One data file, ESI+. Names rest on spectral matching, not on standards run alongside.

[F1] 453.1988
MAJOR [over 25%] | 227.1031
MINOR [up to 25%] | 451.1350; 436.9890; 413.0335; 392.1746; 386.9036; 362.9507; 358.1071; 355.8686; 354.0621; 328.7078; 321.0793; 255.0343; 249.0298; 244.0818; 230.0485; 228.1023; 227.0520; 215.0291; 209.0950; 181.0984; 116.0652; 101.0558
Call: Peaks explained: 228.1023 C14H14NO2+, 227.1031 C10H15N2O4+. The ion is C20H29N4O8+. (p = 0.93). RT = 0.8 min

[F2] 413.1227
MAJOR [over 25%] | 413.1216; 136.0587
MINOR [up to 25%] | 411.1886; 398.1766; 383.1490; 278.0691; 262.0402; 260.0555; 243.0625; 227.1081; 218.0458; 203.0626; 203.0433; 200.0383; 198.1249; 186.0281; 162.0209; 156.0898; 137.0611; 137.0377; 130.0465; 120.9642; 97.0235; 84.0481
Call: Likely formula C15H20N6O6S ([M+H]+, ion C15H21N6O6S+). (p = 0.90). RT = 0.9 min.
Chance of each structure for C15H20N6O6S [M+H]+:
  CC(=O)NC(CSCC1OC(n2cnc3c(N)ncnc32)C(O)C1O)C(=O)O (in silico): 0.21
  something else: 0.79

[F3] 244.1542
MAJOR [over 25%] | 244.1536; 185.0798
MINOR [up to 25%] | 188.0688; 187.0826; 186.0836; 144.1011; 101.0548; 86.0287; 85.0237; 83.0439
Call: The ion is C12H22NO4+. (p = 1.00). RT = 2.0 min

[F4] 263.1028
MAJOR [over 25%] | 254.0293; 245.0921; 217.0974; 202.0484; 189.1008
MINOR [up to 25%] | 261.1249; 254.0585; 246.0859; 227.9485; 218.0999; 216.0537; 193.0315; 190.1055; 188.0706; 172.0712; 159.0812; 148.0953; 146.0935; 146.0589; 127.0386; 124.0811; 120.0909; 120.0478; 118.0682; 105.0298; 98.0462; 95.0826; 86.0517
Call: Fragments: 245.0921 C13H13N2O3+, 217.0974 C12H13N2O2+, 202.0484 C11H8NO3+, 189.1008 C11H13N2O+. The ion is C13H15N2O4+. (p = 0.93). RT = 2.1 min

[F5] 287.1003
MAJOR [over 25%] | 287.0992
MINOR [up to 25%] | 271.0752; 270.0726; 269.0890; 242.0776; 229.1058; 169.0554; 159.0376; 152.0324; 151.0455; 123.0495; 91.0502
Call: [M+Na]+, C13H16N2O4, NC(=O)CCC(NC(=O)Cc1ccccc1)C(=O)O, Phenylacetylglutamine [level 2]. RT = 2.2 min

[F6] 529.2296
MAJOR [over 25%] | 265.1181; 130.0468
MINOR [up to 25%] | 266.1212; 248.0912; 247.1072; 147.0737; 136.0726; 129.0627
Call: Peaks explained: 265.1181 C13H17N2O4+, 248.0912 C13H14NO4+, 247.1072 C13H15N2O3+. The ion is C26H33N4O8+. Likely class: Carboxylic acids and derivatives. (p = 1.00). RT = 2.2 min

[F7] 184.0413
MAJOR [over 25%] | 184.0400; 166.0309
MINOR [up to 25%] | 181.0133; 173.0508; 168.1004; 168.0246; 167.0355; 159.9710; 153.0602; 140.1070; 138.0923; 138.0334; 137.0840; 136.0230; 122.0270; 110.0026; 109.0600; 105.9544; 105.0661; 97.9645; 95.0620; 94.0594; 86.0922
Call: The ion is C8H10NO2S+. Possibly formed in the source. (p = 0.91). RT = 2.2 min

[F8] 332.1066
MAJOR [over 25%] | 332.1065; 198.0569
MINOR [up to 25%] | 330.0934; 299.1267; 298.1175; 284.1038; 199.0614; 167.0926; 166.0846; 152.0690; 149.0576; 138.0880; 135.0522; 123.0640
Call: Likely formula C16H17N3O3S ([M+H]+, ion C16H18N3O3S+). (p = 0.98). RT = 2.3 min.
Chance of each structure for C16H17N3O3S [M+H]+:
  COc1c(CO)cnc(CSc2nc3ccc(O)cc3[nH]2)c1C (in silico): 0.15
  COc1c(C)cnc(CSc2nc3ccc(O)cc3[nH]2)c1OC: 0.08
  something else: 0.77

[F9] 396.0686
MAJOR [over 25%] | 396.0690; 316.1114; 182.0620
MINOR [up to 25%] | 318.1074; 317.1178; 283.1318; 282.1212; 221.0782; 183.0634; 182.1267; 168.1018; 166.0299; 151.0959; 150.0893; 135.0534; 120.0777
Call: Likely formula C16H17N3O5S2 ([M+H]+, ion C16H18N3O5S2+). (p = 0.95). RT = 2.5 min.
Chance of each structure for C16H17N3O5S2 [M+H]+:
  COc1c(C)cnc(CSc2nc3ccc(OS(=O)(=O)O)cc3[nH]2)c1C (in silico): 0.22
  something else: 0.78

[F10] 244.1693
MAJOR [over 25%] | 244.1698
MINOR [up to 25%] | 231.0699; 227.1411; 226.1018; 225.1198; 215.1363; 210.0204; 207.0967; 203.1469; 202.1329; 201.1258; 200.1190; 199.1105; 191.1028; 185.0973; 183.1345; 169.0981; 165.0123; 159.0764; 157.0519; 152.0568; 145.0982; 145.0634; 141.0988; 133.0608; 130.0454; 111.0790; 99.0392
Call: Fragments: 201.1258 C14H17O+, 199.1105 C14H15O+. The ion is C16H22NO+. (p = 1.00). RT = 2.5 min

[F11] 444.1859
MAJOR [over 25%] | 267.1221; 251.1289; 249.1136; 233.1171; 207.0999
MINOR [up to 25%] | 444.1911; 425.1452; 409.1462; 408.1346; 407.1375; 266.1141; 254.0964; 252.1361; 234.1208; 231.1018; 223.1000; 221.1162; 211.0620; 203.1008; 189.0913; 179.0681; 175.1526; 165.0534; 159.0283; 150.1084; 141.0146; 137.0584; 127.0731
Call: Fragments: 267.1221 C14H19O5+, 252.1361 C17H18NO+, 233.1171 C14H17O3+, 221.1162 C13H17O3+, 207.0999 C12H15O3+, 137.0584 C8H9O2+. The ion is C20H30NO10+. (p = 0.97). RT = 2.8 min

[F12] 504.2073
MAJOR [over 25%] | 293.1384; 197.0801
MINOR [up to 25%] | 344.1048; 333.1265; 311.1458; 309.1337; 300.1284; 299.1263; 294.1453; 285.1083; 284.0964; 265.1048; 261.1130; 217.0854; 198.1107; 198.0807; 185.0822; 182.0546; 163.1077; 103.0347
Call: Likely formula C22H30O12 ([M+NH4]+, ion C22H34NO12+). (p = 0.94). RT = 2.8 min

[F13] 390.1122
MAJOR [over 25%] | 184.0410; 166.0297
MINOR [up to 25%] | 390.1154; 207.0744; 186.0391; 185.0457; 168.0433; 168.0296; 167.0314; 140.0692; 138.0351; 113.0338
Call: Peaks explained: 184.0410 C8H10NO2S+, 140.0692 C7H10NO2+, 113.0338 C4H5N2O2+. C18H19N3O5S, [M+H]+: cefprozil or an isomer (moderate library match). C(N)(C(=O)NC1C(=O)N2C(C(=O)O)=C(C=CC)CSC12)c1ccc(O)cc1. RT = 2.8 min

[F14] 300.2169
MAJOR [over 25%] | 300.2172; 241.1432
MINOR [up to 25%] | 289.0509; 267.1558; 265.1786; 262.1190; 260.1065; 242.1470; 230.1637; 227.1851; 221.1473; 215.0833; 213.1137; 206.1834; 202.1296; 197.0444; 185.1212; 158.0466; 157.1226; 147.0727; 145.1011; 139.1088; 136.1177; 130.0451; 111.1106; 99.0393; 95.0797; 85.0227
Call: Assigned ions: 241.1432 C13H21O4+, 157.1226 C9H17O2+, 145.1011 C11H13+. The ion is C16H30NO4+. Likely class: Fatty Acyls. (p = 0.97). RT = 3.2 min

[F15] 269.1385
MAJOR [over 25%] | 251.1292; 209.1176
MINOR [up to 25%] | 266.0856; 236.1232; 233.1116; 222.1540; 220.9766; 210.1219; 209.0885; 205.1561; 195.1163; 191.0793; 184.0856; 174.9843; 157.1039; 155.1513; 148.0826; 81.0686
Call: The ion is C14H21O5+. This ion alone may not settle the call. (p = 0.94). RT = 3.4 min

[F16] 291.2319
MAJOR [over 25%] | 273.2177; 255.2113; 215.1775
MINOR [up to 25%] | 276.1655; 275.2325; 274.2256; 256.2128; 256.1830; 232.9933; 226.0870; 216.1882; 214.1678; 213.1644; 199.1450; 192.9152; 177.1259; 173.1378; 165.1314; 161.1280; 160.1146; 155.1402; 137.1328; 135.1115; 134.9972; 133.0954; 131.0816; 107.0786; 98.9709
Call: Peaks explained: 255.2113 C19H27+, 215.1775 C16H23+, 177.1259 C12H17O+. The ion is C19H31O2+. (p = 0.99). RT = 3.4 min.
Chance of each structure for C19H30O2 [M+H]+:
  3-Hydroxyandrostan-16-one, CC12CCC3C(CCC4CC(O)CCC43C)C1CC(=O)C2: 0.14
  Dihydrotestosterone, CC12CCC3C(CCC4CC(=O)CCC43C)C1CCC2O: 0.10
  Androsterone, CC12CCC3C(CCC4CC(O)CCC43C)C1CCC2=O: 0.08
  something else: 0.68

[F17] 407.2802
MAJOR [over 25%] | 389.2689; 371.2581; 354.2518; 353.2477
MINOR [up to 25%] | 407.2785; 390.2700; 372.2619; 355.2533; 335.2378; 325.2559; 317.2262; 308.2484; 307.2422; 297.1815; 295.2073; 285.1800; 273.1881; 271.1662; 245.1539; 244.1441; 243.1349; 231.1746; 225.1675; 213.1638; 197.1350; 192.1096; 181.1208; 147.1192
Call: Fragment formulas: 389.2689 C24H37O4+, 371.2581 C24H35O3+, 353.2477 C24H33O2+. The ion is C24H39O5+. (p = 1.00). RT = 3.5 min

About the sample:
Sample origin: Homo sapiens
MS platform: maXis
Clinical group: healthy
Material: urine
Title: DrugMetabolism
Keywords: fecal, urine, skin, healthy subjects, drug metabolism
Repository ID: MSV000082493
